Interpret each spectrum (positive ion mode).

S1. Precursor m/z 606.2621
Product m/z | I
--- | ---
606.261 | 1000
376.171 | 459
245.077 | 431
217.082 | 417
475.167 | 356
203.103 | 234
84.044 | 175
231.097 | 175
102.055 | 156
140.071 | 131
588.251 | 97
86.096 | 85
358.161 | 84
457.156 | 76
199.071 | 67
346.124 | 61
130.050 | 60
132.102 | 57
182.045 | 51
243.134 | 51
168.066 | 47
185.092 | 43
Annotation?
Likely formula C24H39N5O13 ([M+H]+, ion C24H40N5O13+). Estimated probability 0.93. Eluted at 3.6 min.
Assigned peaks: m/z 606.261 C24H40N5O13+ precursor | m/z 588.251 C24H38N5O12+ | m/z 475.167 C18H27N4O11+ | m/z 457.156 C18H25N4O10+ | m/z 376.171 C15H26N3O8+ | m/z 358.161 C15H24N3O7+ | m/z 346.124 C13H20N3O8+ | m/z 245.077 C9H13N2O6+ | m/z 243.134 C11H19N2O4+ | m/z 231.097 C9H15N2O5+ | m/z 217.082 C8H13N2O5+ | m/z 203.103 C8H15N2O4+ | m/z 199.071 C8H11N2O4+ | m/z 185.092 C8H13N2O3+ | m/z 182.045 C8H8NO4+ | m/z 168.066 C8H10NO3+ | m/z 140.071 C7H10NO2+ | m/z 132.102 C6H14NO2+ | m/z 130.050 C5H8NO3+ | m/z 102.055 C4H8NO2+ | m/z 86.096 C5H12N+ | m/z 84.044 C4H6NO+

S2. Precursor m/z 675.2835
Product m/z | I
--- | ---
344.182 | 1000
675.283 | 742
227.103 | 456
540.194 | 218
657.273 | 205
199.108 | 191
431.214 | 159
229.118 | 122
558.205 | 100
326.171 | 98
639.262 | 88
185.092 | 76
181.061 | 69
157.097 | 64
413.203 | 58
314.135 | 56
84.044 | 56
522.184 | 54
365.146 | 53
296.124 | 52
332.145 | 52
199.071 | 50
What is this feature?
Likely formula C27H42N6O14 ([M+H]+, ion C27H43N6O14+). Class: Polypeptides. Estimated probability 0.99. Eluted at 3.6 min.
Assigned peaks: m/z 675.283 C27H43N6O14+ precursor | m/z 657.273 C27H41N6O13+ | m/z 639.262 C27H39N6O12+ | m/z 540.194 C22H30N5O11+ | m/z 431.214 C18H31N4O8+ | m/z 413.203 C18H29N4O7+ | m/z 365.146 C16H21N4O6+ | m/z 344.182 C15H26N3O6+ | m/z 332.145 C13H22N3O7+ | m/z 326.171 C15H24N3O5+ | m/z 314.135 C13H20N3O6+ | m/z 296.124 C13H18N3O5+ | m/z 229.118 C10H17N2O4+ | m/z 227.103 C10H15N2O4+ | m/z 199.108 C9H15N2O3+ | m/z 199.071 C8H11N2O4+ | m/z 185.092 C8H13N2O3+ | m/z 181.061 C8H9N2O3+ | m/z 157.097 C7H13N2O2+ | m/z 84.044 C4H6NO+

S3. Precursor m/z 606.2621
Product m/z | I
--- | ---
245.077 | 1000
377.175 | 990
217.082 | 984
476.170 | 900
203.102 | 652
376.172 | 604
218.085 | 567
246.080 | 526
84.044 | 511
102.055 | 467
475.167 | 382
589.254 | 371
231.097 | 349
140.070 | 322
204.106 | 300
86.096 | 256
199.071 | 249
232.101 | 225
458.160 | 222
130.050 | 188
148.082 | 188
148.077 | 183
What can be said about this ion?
Likely formula C24H39N5O13 ([M+H]+, ion C24H40N5O13+). Estimated probability 0.96. Eluted at 3.6 min.
Assigned peaks: m/z 475.167 C18H27N4O11+ | m/z 376.172 C15H26N3O8+ | m/z 245.077 C9H13N2O6+ | m/z 231.097 C9H15N2O5+ | m/z 217.082 C8H13N2O5+ | m/z 203.102 C8H15N2O4+ | m/z 199.071 C8H11N2O4+ | m/z 140.070 C7H10NO2+ | m/z 130.050 C5H8NO3+ | m/z 102.055 C4H8NO2+ | m/z 86.096 C5H12N+ | m/z 84.044 C4H6NO+

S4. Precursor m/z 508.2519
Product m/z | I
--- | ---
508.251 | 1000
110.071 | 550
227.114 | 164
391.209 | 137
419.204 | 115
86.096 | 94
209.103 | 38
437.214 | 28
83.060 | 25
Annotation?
Likely formula C22H33N7O7 ([M+H]+, ion C22H34N7O7+). Class: Polypeptides. Estimated probability 0.95. Eluted at 3.6 min.
Candidates for C22H33N7O7 [M+H]+, with the chance of each: CCC(C)C(NC(=O)CNC(=O)C1CCC(=O)N1)C(=O)NC(Cc1cnc[nH]1)C(=O)NC(C)C(=O)O (in silico): 0.21 | other: 0.79
Assigned peaks: m/z 508.251 C22H34N7O7+ precursor | m/z 437.214 C19H29N6O6+ | m/z 419.204 C19H27N6O5+ | m/z 391.209 C18H27N6O4+ | m/z 227.114 C9H15N4O3+ | m/z 209.103 C9H13N4O2+ | m/z 110.071 C5H8N3+ | m/z 86.096 C5H12N+ | m/z 83.060 C4H7N2+

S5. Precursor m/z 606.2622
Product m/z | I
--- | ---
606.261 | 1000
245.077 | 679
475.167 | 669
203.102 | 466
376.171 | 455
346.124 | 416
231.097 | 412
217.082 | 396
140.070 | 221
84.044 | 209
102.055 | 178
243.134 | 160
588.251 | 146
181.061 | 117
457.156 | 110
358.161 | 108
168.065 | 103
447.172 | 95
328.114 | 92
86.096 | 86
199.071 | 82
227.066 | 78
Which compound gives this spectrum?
Likely formula C24H39N5O13 ([M+H]+, ion C24H40N5O13+). Estimated probability 0.96. Eluted at 3.7 min.
Candidates for C24H39N5O13 [M+H]+, with the chance of each: CCC(C)C(NC(=O)C(CCC(=O)O)NC(=O)C(CC(=O)O)NC(=O)C(CCC(=O)O)NC(=O)C(N)C(C)O)C(=O)O (in silico): 0.06 | CC(C)CC(NC(=O)C(CCC(=O)O)NC(=O)C(CC(=O)O)NC(=O)C(CCC(=O)O)NC(=O)C(N)C(C)O)C(=O)O (in silico): 0.04 | other: 0.90
Assigned peaks: m/z 606.261 C24H40N5O13+ precursor | m/z 588.251 C24H38N5O12+ | m/z 475.167 C18H27N4O11+ | m/z 457.156 C18H25N4O10+ | m/z 447.172 C17H27N4O10+ | m/z 376.171 C15H26N3O8+ | m/z 358.161 C15H24N3O7+ | m/z 346.124 C13H20N3O8+ | m/z 328.114 C13H18N3O7+ | m/z 245.077 C9H13N2O6+ | m/z 243.134 C11H19N2O4+ | m/z 231.097 C9H15N2O5+ | m/z 227.066 C9H11N2O5+ | m/z 217.082 C8H13N2O5+ | m/z 203.102 C8H15N2O4+ | m/z 199.071 C8H11N2O4+ | m/z 181.061 C8H9N2O3+ | m/z 168.065 C8H10NO3+ | m/z 140.070 C7H10NO2+ | m/z 102.055 C4H8NO2+ | m/z 86.096 C5H12N+ | m/z 84.044 C4H6NO+

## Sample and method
Species: Escherichia coli
MS platform: Orbitrap Fusion Lumos
Preparation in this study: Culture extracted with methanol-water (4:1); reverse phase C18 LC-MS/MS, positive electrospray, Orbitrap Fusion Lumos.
Extract: methanol-water (4:1)
Treatment: untreated
Genotype: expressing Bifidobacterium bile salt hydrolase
Bile acid set: unconjugated (CD)
Material: bacterial culture
Strain: BL21(DE3)
Method: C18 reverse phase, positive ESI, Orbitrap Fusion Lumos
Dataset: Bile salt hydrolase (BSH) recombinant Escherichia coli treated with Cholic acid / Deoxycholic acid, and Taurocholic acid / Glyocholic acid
